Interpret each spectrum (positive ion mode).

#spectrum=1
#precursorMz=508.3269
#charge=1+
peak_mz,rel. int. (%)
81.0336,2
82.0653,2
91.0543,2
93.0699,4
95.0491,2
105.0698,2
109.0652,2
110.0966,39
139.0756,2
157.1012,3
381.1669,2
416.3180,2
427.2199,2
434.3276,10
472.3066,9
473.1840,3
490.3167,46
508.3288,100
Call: The ion is C28H46NO7+. (p = 1.00). It comes off at 6.2 min.
Peak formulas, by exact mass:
- 82.0653 = C5H8N+
- 91.0543 = C7H7+
- 93.0699 = C7H9+
- 95.0491 = C6H7O+
- 109.0652 = C7H9O+
- 110.0966 = C7H12N+
- 139.0756 = C8H11O2+
- 157.1012 = C12H13+
- 434.3276 = C26H44NO4+ (loss of C2H2O3)
- 472.3066 = C28H42NO5+ (loss of 2 H2O)
- 490.3167 = C28H44NO6+ (loss of H2O)
- 508.3288 = C28H46NO7+ (precursor)

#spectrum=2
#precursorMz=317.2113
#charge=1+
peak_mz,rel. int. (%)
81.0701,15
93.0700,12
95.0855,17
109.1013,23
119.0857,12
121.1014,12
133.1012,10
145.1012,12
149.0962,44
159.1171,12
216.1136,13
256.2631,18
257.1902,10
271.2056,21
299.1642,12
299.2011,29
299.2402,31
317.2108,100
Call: The ion is C20H29O3+. (p = 1.00). It comes off at 10.0 min.
Chance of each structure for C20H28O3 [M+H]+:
- CC(C)(O)c1ccc2c(c1)CCC1C(C)(C(=O)O)CCCC21C: 0.12
- none of these: 0.88
Peak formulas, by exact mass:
- 81.0701 = C6H9+
- 93.0700 = C7H9+
- 95.0855 = C7H11+
- 109.1013 = C8H13+
- 119.0857 = C9H11+
- 121.1014 = C9H13+
- 133.1012 = C10H13+
- 145.1012 = C11H13+
- 149.0962 = C10H13O+
- 159.1171 = C12H15+
- 257.1902 = C18H25O+ (loss of C2H4O2)
- 271.2056 = C19H27O+ (loss of CH2O2)
- 299.2011 = C20H27O2+ (loss of H2O)
- 317.2108 = C20H29O3+ (precursor)

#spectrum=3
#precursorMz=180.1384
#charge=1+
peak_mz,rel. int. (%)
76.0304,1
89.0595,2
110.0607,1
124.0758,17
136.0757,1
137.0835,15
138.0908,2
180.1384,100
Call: The ion is C11H18NO+. (p = 1.00). It comes off at 8.8 min.
Peak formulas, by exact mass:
- 110.0607 = C6H8NO+ (loss of C5H10)
- 124.0758 = C7H10NO+ (loss of C4H8)
- 136.0757 = C8H10NO+ (loss of C3H8)
- 137.0835 = C8H11NO+•
- 138.0908 = C8H12NO+ (loss of C3H6)
- 180.1384 = C11H18NO+ (precursor)

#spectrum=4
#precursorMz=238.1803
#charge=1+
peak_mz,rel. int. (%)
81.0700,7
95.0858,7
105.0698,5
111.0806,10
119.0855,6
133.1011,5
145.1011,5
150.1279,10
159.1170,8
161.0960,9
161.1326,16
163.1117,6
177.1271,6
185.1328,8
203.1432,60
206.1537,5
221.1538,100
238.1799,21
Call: The ion is C14H24NO2+. (p = 0.98). It comes off at 8.6 min.
Peak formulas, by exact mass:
- 81.0700 = C6H9+
- 95.0858 = C7H11+
- 105.0698 = C8H9+
- 111.0806 = C7H11O+
- 119.0855 = C9H11+
- 133.1011 = C10H13+
- 145.1011 = C11H13+ (loss of C3H11NO2)
- 150.1279 = C10H16N+ (loss of C4H8O2)
- 159.1170 = C12H15+ (loss of C2H9NO2)
- 161.0960 = C11H13O+ (loss of C3H11NO)
- 161.1326 = C12H17+ (loss of C2H7NO2)
- 163.1117 = C11H15O+ (loss of C3H9NO)
- 177.1271 = C12H17O+ (loss of C2H7NO)
- 185.1328 = C14H17+ (loss of 2 H2O + NH3)
- 203.1432 = C14H19O+ (loss of H2O + NH3)
- 206.1537 = C13H20NO+ (loss of CH4O)
- 221.1538 = C14H21O2+ (loss of NH3)
- 238.1799 = C14H24NO2+ (precursor)

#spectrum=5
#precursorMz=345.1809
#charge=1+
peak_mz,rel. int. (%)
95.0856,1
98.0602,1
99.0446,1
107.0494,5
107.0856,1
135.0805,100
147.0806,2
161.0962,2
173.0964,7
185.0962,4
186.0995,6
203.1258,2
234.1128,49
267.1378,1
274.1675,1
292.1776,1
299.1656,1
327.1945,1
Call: The ion is C19H25N2O4+. (p = 0.97). It comes off at 8.3 min.
Peak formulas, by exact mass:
- 107.0494 = C7H7O+
- 135.0805 = C9H11O+
- 173.0964 = C12H13O+
- 234.1128 = C13H16NO3+

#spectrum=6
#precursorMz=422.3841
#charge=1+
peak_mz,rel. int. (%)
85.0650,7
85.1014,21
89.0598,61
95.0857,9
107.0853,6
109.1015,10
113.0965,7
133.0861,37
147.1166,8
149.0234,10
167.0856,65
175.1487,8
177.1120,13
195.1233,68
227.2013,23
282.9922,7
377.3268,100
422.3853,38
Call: Ion C23H52NO5+, likely [M+NH4]+ of C23H48O5; structure open. (p = 0.93). It comes off at 11.0 min.
Chance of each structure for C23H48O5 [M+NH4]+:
- 2-[2-[2-(2-pentadecoxyethoxy)ethoxy]ethoxy]ethanol, CCCCCCCCCCCCCCCOCCOCCOCCOCCO: 0.45
- CCCCCCCCCCCC(C)CCOCCOCCOCCOCCO (in silico): 0.03
- none of these: 0.52
Peak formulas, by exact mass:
- 85.0650 = C5H9O+
- 85.1014 = C6H13+
- 95.0857 = C7H11+
- 107.0853 = C8H11+
- 109.1015 = C8H13+
- 113.0965 = C7H13O+
- 147.1166 = C11H15+
- 175.1487 = C13H19+
- 195.1233 = C8H19O5+
- 227.2013 = C14H27O2+
- 377.3268 = C21H45O5+ (loss of C2H7N)
- 422.3853 = C23H52NO5+ (precursor)

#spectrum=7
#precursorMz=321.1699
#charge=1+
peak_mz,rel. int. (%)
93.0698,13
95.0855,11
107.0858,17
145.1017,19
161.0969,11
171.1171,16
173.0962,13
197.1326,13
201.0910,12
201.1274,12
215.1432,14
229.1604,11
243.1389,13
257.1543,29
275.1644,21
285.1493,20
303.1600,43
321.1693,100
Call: The ion is C18H25O5+. (p = 1.00). It comes off at 6.8 min.
Peak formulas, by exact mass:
- 93.0698 = C7H9+
- 95.0855 = C7H11+
- 107.0858 = C8H11+
- 145.1017 = C11H13+
- 161.0969 = C11H13O+
- 171.1171 = C13H15+
- 173.0962 = C12H13O+
- 197.1326 = C15H17+
- 201.0910 = C13H13O2+
- 201.1274 = C14H17O+
- 215.1432 = C15H19O+
- 243.1389 = C16H19O2+ (loss of C2H6O3)
- 257.1543 = C17H21O2+ (loss of CH2O2 + H2O)
- 275.1644 = C17H23O3+ (loss of CH2O2)
- 285.1493 = C18H21O3+ (loss of 2 H2O)
- 303.1600 = C18H23O4+ (loss of H2O)
- 321.1693 = C18H25O5+ (precursor)

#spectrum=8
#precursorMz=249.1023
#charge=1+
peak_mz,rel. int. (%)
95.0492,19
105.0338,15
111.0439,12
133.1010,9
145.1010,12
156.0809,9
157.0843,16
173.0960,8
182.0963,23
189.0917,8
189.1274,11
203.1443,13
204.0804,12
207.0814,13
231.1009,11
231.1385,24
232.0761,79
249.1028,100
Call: Ion C16H13N2O+, likely [M+H]+ of C16H12N2O; structure open. (p = 0.95). It comes off at 7.8 min.
Chance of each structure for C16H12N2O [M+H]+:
- 2-cyano-3,3-diphenylprop-2-enamide, N#CC(C(N)=O)=C(c1ccccc1)c1ccccc1: 0.27
- none of these: 0.73
Peak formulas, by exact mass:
- 95.0492 = C6H7O+
- 105.0338 = C7H5O+
- 156.0809 = C11H10N+ (loss of C5H3NO)
- 182.0963 = C13H12N+ (loss of C3HNO)
- 204.0804 = C15H10N+ (loss of CH3NO)
- 207.0814 = C15H11O+ (loss of CH2N2)
- 232.0761 = C16H10NO+ (loss of NH3)
- 249.1028 = C16H13N2O+ (precursor)

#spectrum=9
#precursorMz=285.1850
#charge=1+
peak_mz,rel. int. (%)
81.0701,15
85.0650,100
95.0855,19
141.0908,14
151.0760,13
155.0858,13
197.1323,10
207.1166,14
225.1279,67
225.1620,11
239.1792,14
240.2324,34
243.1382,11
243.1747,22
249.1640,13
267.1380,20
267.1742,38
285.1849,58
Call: The ion is C19H25O2+. (p = 1.00). It comes off at 10.1 min.
Peak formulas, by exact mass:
- 81.0701 = C6H9+
- 85.0650 = C5H9O+
- 95.0855 = C7H11+
- 141.0908 = C8H13O2+
- 151.0760 = C9H11O2+
- 155.0858 = C12H11+
- 197.1323 = C15H17+ (loss of C4H8O2)
- 207.1166 = C16H15+ (loss of C3H10O2)
- 225.1279 = C16H17O+ (loss of C3H8O)
- 239.1792 = C18H23+ (loss of CH2O2)
- 243.1382 = C16H19O2+ (loss of C3H6)
- 243.1747 = C17H23O+ (loss of C2H2O)
- 249.1640 = C19H21+ (loss of 2 H2O)
- 267.1742 = C19H23O+ (loss of H2O)
- 285.1849 = C19H25O2+ (precursor)

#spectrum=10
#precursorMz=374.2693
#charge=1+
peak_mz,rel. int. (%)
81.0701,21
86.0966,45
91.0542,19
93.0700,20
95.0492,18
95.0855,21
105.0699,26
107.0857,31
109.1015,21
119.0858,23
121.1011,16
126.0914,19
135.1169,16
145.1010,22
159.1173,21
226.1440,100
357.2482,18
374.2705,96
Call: Ion C23H36NO3+, likely [M+H]+ of C23H35NO3; structure open. (p = 0.84). It comes off at 10.6 min.
Peak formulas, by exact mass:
- 81.0701 = C6H9+
- 86.0966 = C5H12N+
- 91.0542 = C7H7+
- 93.0700 = C7H9+
- 95.0492 = C6H7O+
- 95.0855 = C7H11+
- 105.0699 = C8H9+
- 107.0857 = C8H11+
- 109.1015 = C8H13+
- 119.0858 = C9H11+
- 121.1011 = C9H13+
- 126.0914 = C7H12NO+
- 135.1169 = C10H15+
- 145.1010 = C11H13+
- 159.1173 = C12H15+
- 226.1440 = C12H20NO3+
- 374.2705 = C23H36NO3+ (precursor)

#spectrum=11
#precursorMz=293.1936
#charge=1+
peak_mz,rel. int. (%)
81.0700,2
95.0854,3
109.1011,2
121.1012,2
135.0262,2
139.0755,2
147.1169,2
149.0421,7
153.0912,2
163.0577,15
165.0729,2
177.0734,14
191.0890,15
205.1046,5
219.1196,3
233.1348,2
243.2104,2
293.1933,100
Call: The ion is C18H29OS+. (p = 0.96). It comes off at 10.7 min.
Peak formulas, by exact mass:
- 81.0700 = C6H9+
- 95.0854 = C7H11+
- 109.1011 = C8H13+
- 121.1012 = C9H13+
- 135.0262 = C8H7S+
- 147.1169 = C11H15+
- 149.0421 = C9H9S+
- 163.0577 = C10H11S+
- 165.0729 = C10H13S+
- 177.0734 = C11H13S+
- 191.0890 = C12H15S+
- 205.1046 = C13H17S+ (loss of C5H12O)
- 219.1196 = C14H19S+ (loss of C4H10O)
- 243.2104 = C18H27+ (loss of H2OS)
- 293.1933 = C18H29OS+ (precursor)

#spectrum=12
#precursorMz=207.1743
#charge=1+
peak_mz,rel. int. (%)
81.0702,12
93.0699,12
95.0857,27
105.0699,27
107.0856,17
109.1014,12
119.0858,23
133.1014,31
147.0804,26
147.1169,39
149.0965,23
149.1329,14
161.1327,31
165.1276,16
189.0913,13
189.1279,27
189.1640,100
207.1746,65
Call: The ion is C14H23O+. (p = 1.00). It comes off at 8.3 min.
Peak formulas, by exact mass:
- 81.0702 = C6H9+
- 93.0699 = C7H9+
- 95.0857 = C7H11+
- 105.0699 = C8H9+
- 107.0856 = C8H11+
- 109.1014 = C8H13+ (loss of C6H10O)
- 119.0858 = C9H11+ (loss of C5H12O)
- 133.1014 = C10H13+ (loss of C4H10O)
- 147.1169 = C11H15+ (loss of C3H8O)
- 149.0965 = C10H13O+ (loss of C4H10)
- 149.1329 = C11H17+ (loss of C3H6O)
- 161.1327 = C12H17+ (loss of C2H6O)
- 165.1276 = C11H17O+ (loss of C3H6)
- 189.1640 = C14H21+ (loss of H2O)
- 207.1746 = C14H23O+ (precursor)

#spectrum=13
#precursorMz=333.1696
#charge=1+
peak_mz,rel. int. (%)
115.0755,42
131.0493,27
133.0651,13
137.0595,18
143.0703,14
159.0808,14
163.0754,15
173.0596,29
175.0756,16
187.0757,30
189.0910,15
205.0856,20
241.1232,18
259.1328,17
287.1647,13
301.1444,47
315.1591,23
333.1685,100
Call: The ion is C19H25O5+. (p = 1.00). It comes off at 7.2 min.
Peak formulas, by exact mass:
- 115.0755 = C6H11O2+
- 131.0493 = C9H7O+
- 133.0651 = C9H9O+
- 137.0595 = C8H9O2+
- 143.0703 = C7H11O3+
- 159.0808 = C11H11O+
- 163.0754 = C10H11O2+
- 173.0596 = C11H9O2+
- 175.0756 = C11H11O2+
- 187.0757 = C12H11O2+
- 189.0910 = C12H13O2+
- 205.0856 = C12H13O3+
- 241.1232 = C16H17O2+ (loss of C3H8O3)
- 259.1328 = C16H19O3+ (loss of C3H6O2)
- 287.1647 = C18H23O3+ (loss of CH2O2)
- 301.1444 = C18H21O4+ (loss of CH4O)
- 315.1591 = C19H23O4+ (loss of H2O)
- 333.1685 = C19H25O5+ (precursor)

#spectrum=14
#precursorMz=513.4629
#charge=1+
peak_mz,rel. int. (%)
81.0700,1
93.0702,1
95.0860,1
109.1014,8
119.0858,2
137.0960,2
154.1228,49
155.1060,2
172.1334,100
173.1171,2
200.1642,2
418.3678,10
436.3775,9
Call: Ion C30H61N2O4+, likely [M+NH4]+ of C30H57NO4; structure open. (p = 0.83). It comes off at 11.5 min.
Peak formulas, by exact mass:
- 109.1014 = C8H13+
- 154.1228 = C9H16NO+
- 172.1334 = C9H18NO2+
- 418.3678 = C27H48NO2+ (loss of C3H13NO2)
- 436.3775 = C27H50NO3+ (loss of C3H11NO)

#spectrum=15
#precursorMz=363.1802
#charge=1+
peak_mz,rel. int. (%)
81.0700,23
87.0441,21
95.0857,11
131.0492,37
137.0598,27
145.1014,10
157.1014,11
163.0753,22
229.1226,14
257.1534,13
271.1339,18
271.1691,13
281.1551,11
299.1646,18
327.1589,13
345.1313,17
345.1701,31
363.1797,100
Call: The ion is C20H27O6+. (p = 0.99). It comes off at 6.3 min.
Peak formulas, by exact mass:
- 81.0700 = C6H9+
- 87.0441 = C4H7O2+
- 95.0857 = C7H11+
- 131.0492 = C9H7O+
- 137.0598 = C8H9O2+
- 145.1014 = C11H13+
- 157.1014 = C12H13+
- 163.0753 = C10H11O2+
- 229.1226 = C15H17O2+
- 257.1534 = C17H21O2+
- 271.1339 = C17H19O3+ (loss of C3H8O3)
- 271.1691 = C18H23O2+ (loss of C2H4O4)
- 299.1646 = C19H23O3+ (loss of CH2O2 + H2O)
- 327.1589 = C20H23O4+ (loss of 2 H2O)
- 345.1701 = C20H25O5+ (loss of H2O)
- 363.1797 = C20H27O6+ (precursor)

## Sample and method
Source given for the study: environmental samples
Instrument: Q Exactive
Setting: coral reef
Material: reef water dissolved organic matter
Data set: Moorea2021 Diel PearlJam Recharge
Keywords: Coral reefs, DOM
